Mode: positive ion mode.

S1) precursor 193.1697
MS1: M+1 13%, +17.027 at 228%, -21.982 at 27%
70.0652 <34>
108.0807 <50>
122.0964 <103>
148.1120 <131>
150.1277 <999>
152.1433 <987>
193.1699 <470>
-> Best ion formula, uncertain: C12H21N2+. Estimated probability 0.86. Observed at 0.6 min.
Assigned peaks: 193.1699 = C12H21N2+ precursor; 152.1433 = C10H18N+ loss of C2H3N; 150.1277 = C10H16N+ loss of C2H5N; 148.1120 = C10H14N+ loss of C2H7N; 122.0964 = C8H12N+ loss of C4H9N; 108.0807 = C7H10N+ loss of C5H11N

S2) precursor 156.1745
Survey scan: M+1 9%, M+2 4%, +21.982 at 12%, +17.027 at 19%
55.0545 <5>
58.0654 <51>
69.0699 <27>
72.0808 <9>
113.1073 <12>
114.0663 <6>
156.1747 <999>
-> Composition C10H22N+; not identified further. Estimated probability 1.00. Observed at 0.6 min.
Possible structures for C10H22N [M]+ (probability): 1,1,5-trimethylazocan-1-ium, CC1CCC[N+](C)(C)CCC1 (0.17); 1,1,4,4-tetramethylazepan-1-ium, CC1(C)CCC[N+](C)(C)CC1 (0.14); 1,1,4,5-tetramethylazepan-1-ium, CC1CC[N+](C)(C)CCC1C (0.04); other (0.65)
Assigned peaks: 156.1747 = C10H22N+ precursor; 72.0808 = C4H10N+ loss of C6H12; 69.0699 = C5H9+ loss of C5H13N; 58.0654 = C3H8N+ loss of C7H14; 55.0545 = C4H7+ loss of C6H15N

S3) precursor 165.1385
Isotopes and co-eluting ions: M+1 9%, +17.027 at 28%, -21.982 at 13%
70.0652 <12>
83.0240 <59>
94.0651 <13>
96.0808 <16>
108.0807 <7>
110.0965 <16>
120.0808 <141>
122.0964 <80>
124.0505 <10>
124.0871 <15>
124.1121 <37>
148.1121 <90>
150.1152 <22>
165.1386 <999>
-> Composition C10H17N2+; not identified further. Estimated probability 0.99. Observed at 0.7 min.
Assigned peaks: 165.1386 = C10H17N2+ precursor; 148.1121 = C10H14N+ loss of NH3; 124.1121 = C8H14N+ loss of C2H3N; 122.0964 = C8H12N+ loss of C2H5N; 120.0808 = C8H10N+ loss of C2H7N; 110.0965 = C7H12N+ loss of C3H5N; 108.0807 = C7H10N+ loss of C3H7N; 96.0808 = C6H10N+ loss of C4H7N; 94.0651 = C6H8N+ loss of C4H9N; 70.0652 = C4H8N+ loss of C6H9N

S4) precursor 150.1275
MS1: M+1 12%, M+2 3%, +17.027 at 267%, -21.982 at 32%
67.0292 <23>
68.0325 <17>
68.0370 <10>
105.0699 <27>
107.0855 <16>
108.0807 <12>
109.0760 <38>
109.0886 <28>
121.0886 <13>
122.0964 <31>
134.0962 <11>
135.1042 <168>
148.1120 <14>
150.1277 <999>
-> Composition C10H16N+; not identified further. Estimated probability 0.96. Observed at 0.8 min.
Assigned peaks: 150.1277 = C10H16N+ precursor; 135.1042 = C9H13N+•; 134.0962 = C9H12N+ loss of CH4; 122.0964 = C8H12N+ loss of C2H4; 108.0807 = C7H10N+ loss of C3H6; 107.0855 = C8H11+ loss of C2H5N; 105.0699 = C8H9+ loss of C2H7N

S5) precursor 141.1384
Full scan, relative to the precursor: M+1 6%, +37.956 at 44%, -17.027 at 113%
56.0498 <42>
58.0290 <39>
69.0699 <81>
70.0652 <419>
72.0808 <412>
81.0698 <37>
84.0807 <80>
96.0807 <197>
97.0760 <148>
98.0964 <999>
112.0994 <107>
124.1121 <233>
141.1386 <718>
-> Ion C8H17N2+, likely [M+H]+ of C8H16N2; structure open. Estimated probability 0.70. Observed at 0.9 min.
Assigned peaks: 141.1386 = C8H17N2+ precursor; 124.1121 = C8H14N+ loss of NH3; 98.0964 = C6H12N+ loss of C2H5N; 97.0760 = C5H9N2+ loss of C3H8; 96.0807 = C6H10N+ loss of C2H7N; 84.0807 = C5H10N+ loss of C3H7N; 72.0808 = C4H10N+ loss of C4H7N; 70.0652 = C4H8N+ loss of C4H9N; 69.0699 = C5H9+ loss of C3H8N2; 56.0498 = C3H6N+ loss of C5H11N

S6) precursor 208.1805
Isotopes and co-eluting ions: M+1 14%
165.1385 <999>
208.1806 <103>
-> Composition C12H22N3+; not identified further. Estimated probability 0.92. Observed at 1.3 min.
Assigned peaks: 208.1806 = C12H22N3+ precursor; 165.1385 = C10H17N2+ loss of C2H5N

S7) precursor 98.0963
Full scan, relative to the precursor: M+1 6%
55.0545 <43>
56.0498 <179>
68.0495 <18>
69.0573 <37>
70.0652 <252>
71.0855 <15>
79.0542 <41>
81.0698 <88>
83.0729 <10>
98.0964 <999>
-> Composition C6H12N+; not identified further. Estimated probability 0.99. Observed at 1.4 min.
Assigned peaks: 98.0964 = C6H12N+ precursor; 81.0698 = C6H9+ loss of NH3; 71.0855 = C5H11+ loss of HCN; 70.0652 = C4H8N+ loss of C2H4; 68.0495 = C4H6N+ loss of C2H6; 56.0498 = C3H6N+ loss of C3H6; 55.0545 = C4H7+ loss of C2H5N

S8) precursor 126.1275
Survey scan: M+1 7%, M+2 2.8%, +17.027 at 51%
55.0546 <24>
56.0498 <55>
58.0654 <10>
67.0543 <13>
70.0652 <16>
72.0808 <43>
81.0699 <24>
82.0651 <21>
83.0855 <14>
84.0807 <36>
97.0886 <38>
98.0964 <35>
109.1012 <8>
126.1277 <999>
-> Composition C8H16N+; not identified further. Estimated probability 0.98. Observed at 1.4 min.
Assigned peaks: 126.1277 = C8H16N+ precursor; 109.1012 = C8H13+ loss of NH3; 98.0964 = C6H12N+ loss of C2H4; 84.0807 = C5H10N+ loss of C3H6; 83.0855 = C6H11+ loss of C2H5N; 82.0651 = C5H8N+ loss of C3H8; 81.0699 = C6H9+ loss of C2H7N; 72.0808 = C4H10N+ loss of C4H6; 70.0652 = C4H8N+ loss of C4H8; 67.0543 = C5H7+ loss of C3H9N; 58.0654 = C3H8N+ loss of C5H8; 56.0498 = C3H6N+ loss of C5H10; 55.0546 = C4H7+ loss of C4H9N

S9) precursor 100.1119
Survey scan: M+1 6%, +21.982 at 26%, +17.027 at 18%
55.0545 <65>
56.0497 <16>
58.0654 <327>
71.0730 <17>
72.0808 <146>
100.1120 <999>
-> Ion C6H14N+, likely [M+H]+ of C6H13N; structure open. Estimated probability 0.93. Observed at 1.4 min.
Assigned peaks: 100.1120 = C6H14N+ precursor; 72.0808 = C4H10N+ loss of C2H4; 58.0654 = C3H8N+ loss of C3H6; 56.0497 = C3H6N+ loss of C3H8; 55.0545 = C4H7+ loss of C2H7N

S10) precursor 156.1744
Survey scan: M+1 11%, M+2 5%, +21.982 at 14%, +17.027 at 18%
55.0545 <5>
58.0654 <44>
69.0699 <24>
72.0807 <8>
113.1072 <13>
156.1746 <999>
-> Composition C10H22N+; not identified further. Estimated probability 0.99. Observed at 1.4 min.
Assigned peaks: 156.1746 = C10H22N+ precursor; 72.0807 = C4H10N+ loss of C6H12; 69.0699 = C5H9+ loss of C5H13N; 58.0654 = C3H8N+ loss of C7H14; 55.0545 = C4H7+ loss of C6H15N

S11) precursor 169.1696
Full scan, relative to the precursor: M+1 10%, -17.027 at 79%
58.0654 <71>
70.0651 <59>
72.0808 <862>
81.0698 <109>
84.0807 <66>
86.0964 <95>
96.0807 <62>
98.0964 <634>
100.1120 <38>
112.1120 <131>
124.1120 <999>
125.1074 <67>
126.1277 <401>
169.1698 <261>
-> Composition C10H21N2+; not identified further. Estimated probability 0.97. Observed at 1.4 min.
Assigned peaks: 169.1698 = C10H21N2+ precursor; 126.1277 = C8H16N+ loss of C2H5N; 125.1074 = C7H13N2+ loss of C3H8; 124.1120 = C8H14N+ loss of C2H7N; 112.1120 = C7H14N+ loss of C3H7N; 98.0964 = C6H12N+ loss of C4H9N; 96.0807 = C6H10N+ loss of C4H11N; 86.0964 = C5H12N+ loss of C5H9N; 84.0807 = C5H10N+ loss of C5H11N; 81.0698 = C6H9+ loss of C4H12N2; 72.0808 = C4H10N+ loss of C6H11N; 70.0651 = C4H8N+ loss of C6H13N; 58.0654 = C3H8N+ loss of C7H13N

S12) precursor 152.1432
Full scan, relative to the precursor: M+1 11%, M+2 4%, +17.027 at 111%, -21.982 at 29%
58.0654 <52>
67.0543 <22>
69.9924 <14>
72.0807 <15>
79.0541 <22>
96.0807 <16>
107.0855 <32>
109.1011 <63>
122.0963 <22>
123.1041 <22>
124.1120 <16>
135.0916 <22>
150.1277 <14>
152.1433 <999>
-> Composition C10H18N+; not identified further. Estimated probability 0.93. Observed at 1.4 min.
Assigned peaks: 152.1433 = C10H18N+ precursor; 124.1120 = C8H14N+ loss of C2H4; 122.0963 = C8H12N+ loss of C2H6; 109.1011 = C8H13+ loss of C2H5N; 107.0855 = C8H11+ loss of C2H7N; 96.0807 = C6H10N+ loss of C4H8; 79.0541 = C6H7+ loss of C4H11N; 72.0807 = C4H10N+ loss of C6H8; 67.0543 = C5H7+ loss of C5H11N; 58.0654 = C3H8N+ loss of C7H10

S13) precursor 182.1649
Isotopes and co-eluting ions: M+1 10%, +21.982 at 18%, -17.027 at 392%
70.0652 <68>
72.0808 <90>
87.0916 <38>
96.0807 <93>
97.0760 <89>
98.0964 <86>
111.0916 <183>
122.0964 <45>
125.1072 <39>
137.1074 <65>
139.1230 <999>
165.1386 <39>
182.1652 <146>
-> Ion C10H20N3+, likely [M+H]+ of C10H19N3; structure open. Estimated probability 0.81. Observed at 1.5 min.
Assigned peaks: 182.1652 = C10H20N3+ precursor; 139.1230 = C8H15N2+ loss of C2H5N; 137.1074 = C8H13N2+ loss of C2H7N; 122.0964 = C8H12N+ loss of C2H8N2; 111.0916 = C6H11N2+ loss of C4H9N; 98.0964 = C6H12N+ loss of C4H8N2; 97.0760 = C5H9N2+ loss of C5H11N; 96.0807 = C6H10N+ loss of C4H10N2; 72.0808 = C4H10N+ loss of C6H10N2; 70.0652 = C4H8N+ loss of C6H12N2

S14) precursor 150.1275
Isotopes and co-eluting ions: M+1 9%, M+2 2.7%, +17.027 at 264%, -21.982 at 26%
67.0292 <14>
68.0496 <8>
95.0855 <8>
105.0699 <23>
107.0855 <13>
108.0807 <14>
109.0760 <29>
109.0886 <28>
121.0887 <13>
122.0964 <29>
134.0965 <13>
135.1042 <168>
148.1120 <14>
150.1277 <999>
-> Composition C10H16N+; not identified further. Estimated probability 0.96. Observed at 1.5 min.
Assigned peaks: 150.1277 = C10H16N+ precursor; 135.1042 = C9H13N+•; 134.0965 = C9H12N+ loss of CH4; 122.0964 = C8H12N+ loss of C2H4; 108.0807 = C7H10N+ loss of C3H6; 107.0855 = C8H11+ loss of C2H5N; 105.0699 = C8H9+ loss of C2H7N; 95.0855 = C7H11+ loss of C3H5N; 68.0496 = C4H6N+ loss of C6H10

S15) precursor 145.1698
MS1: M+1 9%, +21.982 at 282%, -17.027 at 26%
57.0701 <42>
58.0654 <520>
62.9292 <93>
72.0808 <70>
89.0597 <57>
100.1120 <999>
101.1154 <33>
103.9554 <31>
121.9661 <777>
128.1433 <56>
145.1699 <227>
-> Ion C8H21N2+, likely [M+H]+ of C8H20N2; structure open. Class: Organonitrogen compounds. Estimated probability 0.99. Observed at 1.5 min.
Assigned peaks: 145.1699 = C8H21N2+ precursor; 128.1433 = C8H18N+ loss of NH3; 100.1120 = C6H14N+ loss of C2H7N; 72.0808 = C4H10N+ loss of C4H11N; 58.0654 = C3H8N+ loss of C5H13N; 57.0701 = C4H9+ loss of C4H12N2

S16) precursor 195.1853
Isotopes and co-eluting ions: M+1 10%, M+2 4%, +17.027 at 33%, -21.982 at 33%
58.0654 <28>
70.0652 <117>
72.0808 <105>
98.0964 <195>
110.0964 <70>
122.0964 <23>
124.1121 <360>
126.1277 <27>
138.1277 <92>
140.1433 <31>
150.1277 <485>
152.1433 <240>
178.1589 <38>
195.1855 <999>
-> Composition C12H23N2+; not identified further. Estimated probability 0.98. Observed at 1.6 min.
Assigned peaks: 195.1855 = C12H23N2+ precursor; 178.1589 = C12H20N+ loss of NH3; 152.1433 = C10H18N+ loss of C2H5N; 150.1277 = C10H16N+ loss of C2H7N; 140.1433 = C9H18N+ loss of C3H5N; 138.1277 = C9H16N+ loss of C3H7N; 126.1277 = C8H16N+ loss of C4H7N; 124.1121 = C8H14N+ loss of C4H9N; 122.0964 = C8H12N+ loss of C4H11N; 110.0964 = C7H12N+ loss of C5H11N; 98.0964 = C6H12N+ loss of C6H11N; 72.0808 = C4H10N+ loss of C8H13N; 70.0652 = C4H8N+ loss of C8H15N; 58.0654 = C3H8N+ loss of C9H15N

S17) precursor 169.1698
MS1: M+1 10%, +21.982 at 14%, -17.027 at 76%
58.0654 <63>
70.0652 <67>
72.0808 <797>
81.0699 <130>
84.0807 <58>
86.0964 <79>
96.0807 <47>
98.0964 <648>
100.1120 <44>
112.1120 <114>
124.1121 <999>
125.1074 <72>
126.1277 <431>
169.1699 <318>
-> Composition C10H21N2+; not identified further. Estimated probability 0.97. Observed at 1.8 min.
Assigned peaks: 169.1699 = C10H21N2+ precursor; 126.1277 = C8H16N+ loss of C2H5N; 125.1074 = C7H13N2+ loss of C3H8; 124.1121 = C8H14N+ loss of C2H7N; 112.1120 = C7H14N+ loss of C3H7N; 100.1120 = C6H14N+ loss of C4H7N; 98.0964 = C6H12N+ loss of C4H9N; 96.0807 = C6H10N+ loss of C4H11N; 86.0964 = C5H12N+ loss of C5H9N; 84.0807 = C5H10N+ loss of C5H11N; 81.0699 = C6H9+ loss of C4H12N2; 72.0808 = C4H10N+ loss of C6H11N; 70.0652 = C4H8N+ loss of C6H13N; 58.0654 = C3H8N+ loss of C7H13N

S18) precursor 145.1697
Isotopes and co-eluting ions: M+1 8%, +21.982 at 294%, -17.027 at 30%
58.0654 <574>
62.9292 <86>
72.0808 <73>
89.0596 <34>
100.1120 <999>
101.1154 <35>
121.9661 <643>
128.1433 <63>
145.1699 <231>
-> Ion C8H21N2+, likely [M+H]+ of C8H20N2; structure open. Class: Organonitrogen compounds. Estimated probability 0.99. Observed at 2.0 min.
Assigned peaks: 145.1699 = C8H21N2+ precursor; 128.1433 = C8H18N+ loss of NH3; 100.1120 = C6H14N+ loss of C2H7N; 72.0808 = C4H10N+ loss of C4H11N; 58.0654 = C3H8N+ loss of C5H13N

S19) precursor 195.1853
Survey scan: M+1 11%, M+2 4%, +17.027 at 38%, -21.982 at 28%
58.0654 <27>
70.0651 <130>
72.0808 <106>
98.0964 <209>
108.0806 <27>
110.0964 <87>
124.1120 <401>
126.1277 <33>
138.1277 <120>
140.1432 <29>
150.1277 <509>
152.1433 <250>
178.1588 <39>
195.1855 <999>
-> Composition C12H23N2+; not identified further. Estimated probability 0.98. Observed at 2.1 min.
Assigned peaks: 195.1855 = C12H23N2+ precursor; 178.1588 = C12H20N+ loss of NH3; 152.1433 = C10H18N+ loss of C2H5N; 150.1277 = C10H16N+ loss of C2H7N; 140.1432 = C9H18N+ loss of C3H5N; 138.1277 = C9H16N+ loss of C3H7N; 126.1277 = C8H16N+ loss of C4H7N; 124.1120 = C8H14N+ loss of C4H9N; 110.0964 = C7H12N+ loss of C5H11N; 108.0806 = C7H10N+ loss of C5H13N; 98.0964 = C6H12N+ loss of C6H11N; 72.0808 = C4H10N+ loss of C8H13N; 70.0651 = C4H8N+ loss of C8H15N; 58.0654 = C3H8N+ loss of C9H15N

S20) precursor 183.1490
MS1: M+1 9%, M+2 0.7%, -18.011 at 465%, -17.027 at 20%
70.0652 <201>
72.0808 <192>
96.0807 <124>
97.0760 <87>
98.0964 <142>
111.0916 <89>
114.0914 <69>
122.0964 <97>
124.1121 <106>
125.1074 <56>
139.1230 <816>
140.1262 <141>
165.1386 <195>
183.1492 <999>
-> Best ion formula, uncertain: C10H19N2O+. Estimated probability 0.84. Observed at 2.2 min.
Assigned peaks: 183.1492 = C10H19N2O+ precursor; 165.1386 = C10H17N2+ loss of H2O; 139.1230 = C8H15N2+ loss of C2H4O; 125.1074 = C7H13N2+ loss of C3H6O; 124.1121 = C8H14N+ loss of C2H5NO; 122.0964 = C8H12N+ loss of C2H7NO; 114.0914 = C6H12NO+ loss of C4H7N; 111.0916 = C6H11N2+ loss of C4H8O; 98.0964 = C6H12N+ loss of C4H7NO; 97.0760 = C5H9N2+ loss of C5H10O; 96.0807 = C6H10N+ loss of C4H9NO; 72.0808 = C4H10N+ loss of C6H9NO; 70.0652 = C4H8N+ loss of C6H11NO

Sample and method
Sample origin: Mus musculus
MS platform: Thermo Exactive Plus Orbitrap
Genotype: wild type
Time: 9 h
Material: bone marrow-derived macrophages
Method: HILIC, positive mode
Treatment: LPS
Sample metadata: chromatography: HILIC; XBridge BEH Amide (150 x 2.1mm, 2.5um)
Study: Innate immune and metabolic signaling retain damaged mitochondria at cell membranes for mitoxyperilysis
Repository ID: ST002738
